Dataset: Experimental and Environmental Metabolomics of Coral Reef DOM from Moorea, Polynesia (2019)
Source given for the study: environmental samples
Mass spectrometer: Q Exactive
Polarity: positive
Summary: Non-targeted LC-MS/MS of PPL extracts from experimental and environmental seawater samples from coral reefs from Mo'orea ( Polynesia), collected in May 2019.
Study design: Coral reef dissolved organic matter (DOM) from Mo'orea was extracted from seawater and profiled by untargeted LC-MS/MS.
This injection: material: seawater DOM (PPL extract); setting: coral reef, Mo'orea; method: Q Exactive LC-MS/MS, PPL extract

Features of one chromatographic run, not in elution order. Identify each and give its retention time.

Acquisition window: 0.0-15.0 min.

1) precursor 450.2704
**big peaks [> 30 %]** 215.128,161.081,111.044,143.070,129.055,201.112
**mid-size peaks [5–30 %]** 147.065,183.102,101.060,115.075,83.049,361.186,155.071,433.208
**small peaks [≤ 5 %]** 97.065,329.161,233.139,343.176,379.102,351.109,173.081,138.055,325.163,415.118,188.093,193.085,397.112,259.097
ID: C21H40NO9+; most likely C21H36O9 as [M+NH4]+. No structure assigned. Estimated probability 0.98. Observed at 0.8 min.
Peaks: 361.186: C17H29O8+ loss of C4H11NO; 215.128: C11H19O4+; 201.112: C10H17O4+; 183.102: C10H15O3+; 161.081: C7H13O4+; 155.071: C8H11O3+; 147.065: C6H11O4+; 143.070: C7H11O3+; 129.055: C6H9O3+; 115.075: C6H11O2+; 111.044: C6H7O2+; 101.060: C5H9O2+; 97.065: C6H9O+; 83.049: C5H7O+

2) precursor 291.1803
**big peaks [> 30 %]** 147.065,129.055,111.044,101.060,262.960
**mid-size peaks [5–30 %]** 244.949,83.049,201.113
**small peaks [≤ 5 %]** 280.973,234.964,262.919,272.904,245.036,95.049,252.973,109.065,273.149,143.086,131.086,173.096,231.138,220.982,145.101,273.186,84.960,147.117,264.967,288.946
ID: C14H27O6+; most likely C14H26O6 as [M+H]+. No structure assigned. Class: Fatty Acyls. Estimated probability 0.98. Observed at 0.6 min.
Peaks: 201.113: C10H17O4+ loss of C4H10O2; 147.065: C6H11O4+; 129.055: C6H9O3+; 111.044: C6H7O2+; 101.060: C5H9O2+; 83.049: C5H7O+

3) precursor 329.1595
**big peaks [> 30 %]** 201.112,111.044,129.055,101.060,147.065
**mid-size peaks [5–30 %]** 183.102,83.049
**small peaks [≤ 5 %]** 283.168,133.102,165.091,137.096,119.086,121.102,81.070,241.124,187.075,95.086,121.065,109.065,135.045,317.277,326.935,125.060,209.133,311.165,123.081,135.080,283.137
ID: Composition C16H25O7+; not identified further. Estimated probability 0.99. Observed at 0.4 min.
Structure candidates for C16H26O8 [M+H-H2O]+, most likely first: 6-[4-(5-carboxypentanoyloxy)butoxy]-6-oxohexanoic acid, O=C(O)CCCCC(=O)OCCCCOC(=O)CCCCC(=O)O: 0.17; 6-[3-(5-carboxypentanoyloxy)butoxy]-6-oxohexanoic acid, CC(CCOC(=O)CCCCC(=O)O)OC(=O)CCCCC(=O)O: 0.12; CC(COC(=O)CCCCC(=O)O)COC(=O)CCCCC(=O)O: 0.12; none of these: 0.59
Peaks: 201.112: C10H17O4+; 183.102: C10H15O3+; 147.065: C6H11O4+; 129.055: C6H9O3+; 111.044: C6H7O2+; 101.060: C5H9O2+; 83.049: C5H7O+

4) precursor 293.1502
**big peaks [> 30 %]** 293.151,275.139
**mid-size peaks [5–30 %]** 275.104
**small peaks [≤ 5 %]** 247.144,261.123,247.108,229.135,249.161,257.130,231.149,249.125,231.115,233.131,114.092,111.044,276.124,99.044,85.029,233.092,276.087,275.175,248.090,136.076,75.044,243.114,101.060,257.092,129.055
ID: Composition C15H21N2O4+; not identified further. Estimated probability 1.00. Observed at 0.7 min.
Peaks: 293.151: C15H21N2O4+ precursor; 275.139: C15H19N2O3+ loss of H2O; 261.123: C14H17N2O3+ loss of CH4O; 249.161: C14H21N2O2+ loss of CO2; 247.144: C14H19N2O2+ loss of CH2O2; 247.108: C13H15N2O3+ loss of C2H6O; 231.149: C14H19N2O+ loss of CH2O3

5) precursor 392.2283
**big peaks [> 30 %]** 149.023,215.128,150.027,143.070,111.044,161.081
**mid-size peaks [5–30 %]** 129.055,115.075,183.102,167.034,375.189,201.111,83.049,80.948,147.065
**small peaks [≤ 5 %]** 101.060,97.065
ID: C18H34NO8+; most likely C18H30O8 as [M+NH4]+. No structure assigned. Estimated probability 0.99. Observed at 0.5 min.
Structure candidates for C18H30O8 [M+NH4]+, most likely first: COC(=O)CCCCC(=O)OCCCCOC(=O)CCCCC(=O)OC: 0.23; none of these: 0.77
Peaks: 215.128: C11H19O4+; 201.111: C10H17O4+; 183.102: C10H15O3+; 167.034: C8H7O4+; 161.081: C7H13O4+; 149.023: C8H5O3+; 147.065: C6H11O4+; 143.070: C7H11O3+; 129.055: C6H9O3+; 115.075: C6H11O2+; 111.044: C6H7O2+; 101.060: C5H9O2+; 97.065: C6H9O+; 83.049: C5H7O+

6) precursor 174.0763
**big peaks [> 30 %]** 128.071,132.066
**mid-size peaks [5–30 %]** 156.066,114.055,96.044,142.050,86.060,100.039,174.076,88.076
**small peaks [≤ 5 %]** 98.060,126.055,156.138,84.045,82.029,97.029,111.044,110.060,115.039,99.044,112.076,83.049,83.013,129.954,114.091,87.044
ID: C7H12NO4+; most likely C7H11NO4 as [M+H]+. No structure assigned. Class: Carboxylic acids and derivatives. Estimated probability 1.00. Observed at 0.9 min.
Peaks: 174.076: C7H12NO4+ precursor; 156.066: C7H10NO3+ loss of H2O; 142.050: C6H8NO3+ loss of CH4O; 132.066: C5H10NO3+ loss of C2H2O; 128.071: C6H10NO2+ loss of CH2O2; 114.055: C5H8NO2+ loss of C2H4O2; 100.039: C4H6NO2+ loss of C3H6O2; 98.060: C5H8NO+ loss of C2H4O3; 96.044: C5H6NO+ loss of C2H6O3; 88.076: C4H10NO+ loss of C3H2O3; 86.060: C4H8NO+ loss of C3H4O3

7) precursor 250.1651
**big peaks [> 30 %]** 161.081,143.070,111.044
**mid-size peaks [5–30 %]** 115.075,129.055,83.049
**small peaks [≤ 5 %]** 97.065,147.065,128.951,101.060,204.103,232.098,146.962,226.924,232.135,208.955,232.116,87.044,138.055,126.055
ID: C11H24NO5+; most likely C11H20O5 as [M+NH4]+. No structure assigned. Estimated probability 0.99. Observed at 0.9 min.
Structure candidates for C11H20O5 [M+NH4]+, most likely first: 7-(4-hydroxybutoxy)-7-oxoheptanoic acid, O=C(O)CCCCCC(=O)OCCCCO: 0.11; 6-O-(4-hydroxybutyl) 1-O-methyl hexanedioate, COC(=O)CCCCC(=O)OCCCCO: 0.08; none of these: 0.81
Peaks: 161.081: C7H13O4+ loss of C4H11NO; 129.055: C6H9O3+; 115.075: C6H11O2+; 111.044: C6H7O2+; 97.065: C6H9O+; 83.049: C5H7O+

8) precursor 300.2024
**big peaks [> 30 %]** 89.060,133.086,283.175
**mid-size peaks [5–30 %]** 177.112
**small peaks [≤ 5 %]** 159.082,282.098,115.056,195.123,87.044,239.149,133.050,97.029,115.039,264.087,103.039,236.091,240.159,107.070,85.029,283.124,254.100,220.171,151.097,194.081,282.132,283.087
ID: Best structure, with high confidence: Hexaethylene glycol, OCCOCCOCCOCCOCCOCCO (C12H26O7, [M+NH4]+). Class: Organooxygen compounds. Estimated probability 0.94. Observed at 0.7 min.
Structure candidates for C12H26O7 [M+NH4]+, most likely first: Hexaethylene glycol, OCCOCCOCCOCCOCCOCCO: 0.94; none of these: 0.06
Peaks: 283.175: C12H27O7+ loss of NH3; 133.086: C6H13O3+ from *CCOCCOCCO; 89.060: C4H9O2+ from *CCOCCO

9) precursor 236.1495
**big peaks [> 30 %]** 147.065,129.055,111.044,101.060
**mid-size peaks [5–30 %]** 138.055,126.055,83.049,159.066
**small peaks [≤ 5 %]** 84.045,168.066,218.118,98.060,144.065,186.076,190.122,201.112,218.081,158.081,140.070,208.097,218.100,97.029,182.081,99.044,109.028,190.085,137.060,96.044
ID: C10H22NO5+; most likely C10H18O5 as [M+NH4]+. No structure assigned. Estimated probability 0.96. Observed at 0.9 min.
Structure candidates for C10H18O5 [M+NH4]+, most likely first: AA-BD linear, O=C(O)CCCCC(=O)OCCCCO: 0.14; none of these: 0.86
Peaks: 159.066: C7H11O4+ loss of C3H11NO; 147.065: C6H11O4+ loss of C4H11NO; 129.055: C6H9O3+; 111.044: C6H7O2+; 101.060: C5H9O2+; 83.049: C5H7O+

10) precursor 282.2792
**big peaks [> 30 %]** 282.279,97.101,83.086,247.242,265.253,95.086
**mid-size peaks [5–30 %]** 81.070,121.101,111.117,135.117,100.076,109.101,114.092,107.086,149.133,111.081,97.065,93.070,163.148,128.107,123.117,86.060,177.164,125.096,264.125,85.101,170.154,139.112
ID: C18H35NO, seen as [M+H]+: FA 18:1 amide. Compound class: fatty acid amide. Observed at 0.2 min.
Peaks: 282.279: C18H36NO+ precursor; 265.253: C18H33O+ loss of NH3; 247.242: C18H31+ loss of H2O + NH3; 170.154: C10H20NO+; 149.133: C11H17+; 139.112: C9H15O+; 135.117: C10H15+; 128.107: C7H14NO+; 125.096: C8H13O+; 123.117: C9H15+; 121.101: C9H13+; 114.092: C6H12NO+; 111.117: C8H15+; 111.081: C7H11O+; 109.101: C8H13+; 107.086: C8H11+; 100.076: C5H10NO+; 97.101: C7H13+; 97.065: C6H9O+; 95.086: C7H11+; 93.070: C7H9+; 86.060: C4H8NO+; 85.101: C6H13+; 83.086: C6H11+; 81.070: C6H9+

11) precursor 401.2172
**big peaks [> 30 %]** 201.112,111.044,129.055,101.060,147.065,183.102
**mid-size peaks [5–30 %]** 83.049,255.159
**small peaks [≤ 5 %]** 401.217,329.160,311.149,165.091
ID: Composition C20H33O8+; not identified further. Class: Carboxylic acids and derivatives. Estimated probability 1.00. Observed at 0.1 min.
Peaks: 401.217: C20H33O8+ precursor; 255.159: C14H23O4+; 201.112: C10H17O4+; 183.102: C10H15O3+; 147.065: C6H11O4+; 129.055: C6H9O3+; 111.044: C6H7O2+; 101.060: C5H9O2+; 83.049: C5H7O+

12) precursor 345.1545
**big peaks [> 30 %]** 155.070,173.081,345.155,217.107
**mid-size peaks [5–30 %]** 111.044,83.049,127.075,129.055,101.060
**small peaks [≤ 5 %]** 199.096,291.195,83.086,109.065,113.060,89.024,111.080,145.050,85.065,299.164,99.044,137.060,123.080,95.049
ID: Composition C16H25O8+; not identified further. Estimated probability 0.99. Observed at 0.2 min.
Peaks: 345.155: C16H25O8+ precursor; 217.107: C10H17O5+; 173.081: C8H13O4+; 155.070: C8H11O3+; 129.055: C6H9O3+; 127.075: C7H11O2+; 111.044: C6H7O2+; 101.060: C5H9O2+; 83.049: C5H7O+

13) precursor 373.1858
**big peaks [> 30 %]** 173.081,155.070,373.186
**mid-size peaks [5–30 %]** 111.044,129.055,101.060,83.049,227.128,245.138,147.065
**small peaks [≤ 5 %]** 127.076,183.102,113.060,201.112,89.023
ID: Composition C18H29O8+; not identified further. Estimated probability 0.92. Observed at 0.4 min.
Peaks: 373.186: C18H29O8+ precursor; 245.138: C12H21O5+; 227.128: C12H19O4+; 173.081: C8H13O4+; 155.070: C8H11O3+; 147.065: C6H11O4+; 129.055: C6H9O3+; 111.044: C6H7O2+; 101.060: C5H9O2+; 83.049: C5H7O+

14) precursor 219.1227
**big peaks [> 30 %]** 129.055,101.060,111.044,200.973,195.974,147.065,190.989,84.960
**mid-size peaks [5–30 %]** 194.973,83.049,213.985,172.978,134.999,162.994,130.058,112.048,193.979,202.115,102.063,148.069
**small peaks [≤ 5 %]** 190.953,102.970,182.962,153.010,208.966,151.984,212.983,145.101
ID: C10H19O5+; most likely C10H18O5 as [M+H]+. No structure assigned. Estimated probability 0.98. Observed at 0.5 min.
Structure candidates for C10H18O5 [M+H]+, most likely first: 6-(2-hydroxybutoxy)-6-oxohexanoic acid, CCC(O)COC(=O)CCCCC(=O)O: 0.23; 6-(1-hydroxybutan-2-yloxy)-6-oxohexanoic acid, CCC(CO)OC(=O)CCCCC(=O)O: 0.04; 6-(3-hydroxybutoxy)-6-oxohexanoic acid, CC(O)CCOC(=O)CCCCC(=O)O: 0.04; AA-BD linear, O=C(O)CCCCC(=O)OCCCCO: 0.03; none of these: 0.66
Peaks: 147.065: C6H11O4+ loss of C4H8O; 129.055: C6H9O3+ loss of C4H10O2; 111.044: C6H7O2+; 101.060: C5H9O2+; 83.049: C5H7O+

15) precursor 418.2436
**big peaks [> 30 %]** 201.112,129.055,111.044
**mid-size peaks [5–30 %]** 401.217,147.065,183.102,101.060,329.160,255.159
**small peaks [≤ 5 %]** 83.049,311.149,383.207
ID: Tentative: (AA-BD)2 cylic (C20H32O8, [M+NH4]+), O=C1CCCCC(=O)OCCCCOC(=O)CCCCC(=O)OCCCCO1, or a close isomer. Observed at 0.1 min.
Peaks: 401.217: C20H33O8+ loss of NH3; 255.159: C14H23O4+; 201.112: C10H17O4+; 183.102: C10H15O3+; 147.065: C6H11O4+; 129.055: C6H9O3+; 111.044: C6H7O2+; 101.060: C5H9O2+; 83.049: C5H7O+

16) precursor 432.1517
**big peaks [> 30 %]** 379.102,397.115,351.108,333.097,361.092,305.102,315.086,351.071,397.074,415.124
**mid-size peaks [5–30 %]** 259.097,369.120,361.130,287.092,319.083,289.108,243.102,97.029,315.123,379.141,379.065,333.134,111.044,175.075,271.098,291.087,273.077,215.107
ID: C18H26NO11+; most likely C18H22O11 as [M+NH4]+. No structure assigned. Estimated probability 0.95. Observed at 0.8 min.
Peaks: 415.124: C18H23O11+ loss of NH3; 379.102: C18H19O9+ loss of 2 H2O + NH3; 361.092: C18H17O8+ loss of H9NO3; 351.108: C17H19O8+ loss of CH7NO3; 351.071: C16H15O9+ loss of C2H11NO2; 333.097: C17H17O7+ loss of CH9NO4; 315.086: C17H15O6+; 305.102: C16H17O6+; 291.087: C15H15O6+; 289.108: C16H17O5+; 287.092: C16H15O5+; 273.077: C15H13O5+; 259.097: C15H15O4+; 243.102: C15H15O3+; 215.107: C14H15O2+; 175.075: C11H11O2+; 111.044: C6H7O2+; 97.029: C5H5O2+

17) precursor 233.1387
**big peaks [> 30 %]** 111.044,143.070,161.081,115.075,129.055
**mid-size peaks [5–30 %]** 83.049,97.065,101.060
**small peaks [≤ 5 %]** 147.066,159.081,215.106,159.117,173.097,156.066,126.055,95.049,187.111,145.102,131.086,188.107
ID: C11H21O5+; most likely C11H20O5 as [M+H]+. No structure assigned. Estimated probability 1.00. Observed at 0.8 min.
Structure candidates for C11H20O5 [M+H]+, most likely first: 6-O-(4-hydroxybutyl) 1-O-methyl hexanedioate, COC(=O)CCCCC(=O)OCCCCO: 0.15; 7-(4-hydroxybutoxy)-7-oxoheptanoic acid, O=C(O)CCCCCC(=O)OCCCCO: 0.15; neopentyl glycol adipate, CC(C)(CO)COC(=O)CCCCC(=O)O: 0.03; none of these: 0.67
Peaks: 161.081: C7H13O4+ loss of C4H8O; 147.066: C6H11O4+ loss of C5H10O; 143.070: C7H11O3+ loss of C4H10O2; 129.055: C6H9O3+; 115.075: C6H11O2+; 111.044: C6H7O2+; 101.060: C5H9O2+; 97.065: C6H9O+; 83.049: C5H7O+

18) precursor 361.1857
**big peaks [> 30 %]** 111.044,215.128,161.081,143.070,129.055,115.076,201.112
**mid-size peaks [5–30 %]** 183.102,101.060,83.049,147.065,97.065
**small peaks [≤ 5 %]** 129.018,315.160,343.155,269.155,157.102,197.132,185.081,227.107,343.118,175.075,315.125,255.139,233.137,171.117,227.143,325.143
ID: Composition C17H29O8+; not identified further. Estimated probability 1.00. Observed at 0.1 min.
Peaks: 215.128: C11H19O4+; 201.112: C10H17O4+; 183.102: C10H15O3+; 161.081: C7H13O4+; 147.065: C6H11O4+; 143.070: C7H11O3+; 129.055: C6H9O3+; 115.076: C6H11O2+; 111.044: C6H7O2+; 101.060: C5H9O2+; 97.065: C6H9O+; 83.049: C5H7O+

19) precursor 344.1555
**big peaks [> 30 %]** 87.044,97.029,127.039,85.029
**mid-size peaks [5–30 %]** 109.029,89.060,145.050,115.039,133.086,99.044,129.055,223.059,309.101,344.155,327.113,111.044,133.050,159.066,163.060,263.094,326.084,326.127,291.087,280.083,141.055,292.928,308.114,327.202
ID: C12H26NO10+; most likely C12H22O10 as [M+NH4]+. No structure assigned. Class: Organooxygen compounds. Estimated probability 0.97. Observed at 0.9 min.
Peaks: 344.155: C12H26NO10+ precursor; 163.060: C6H11O5+; 159.066: C7H11O4+; 145.050: C6H9O4+; 141.055: C7H9O3+; 133.086: C6H13O3+; 133.050: C5H9O4+; 129.055: C6H9O3+; 127.039: C6H7O3+; 115.039: C5H7O3+; 111.044: C6H7O2+; 109.029: C6H5O2+; 99.044: C5H7O2+; 97.029: C5H5O2+; 89.060: C4H9O2+; 87.044: C4H7O2+; 85.029: C4H5O2+
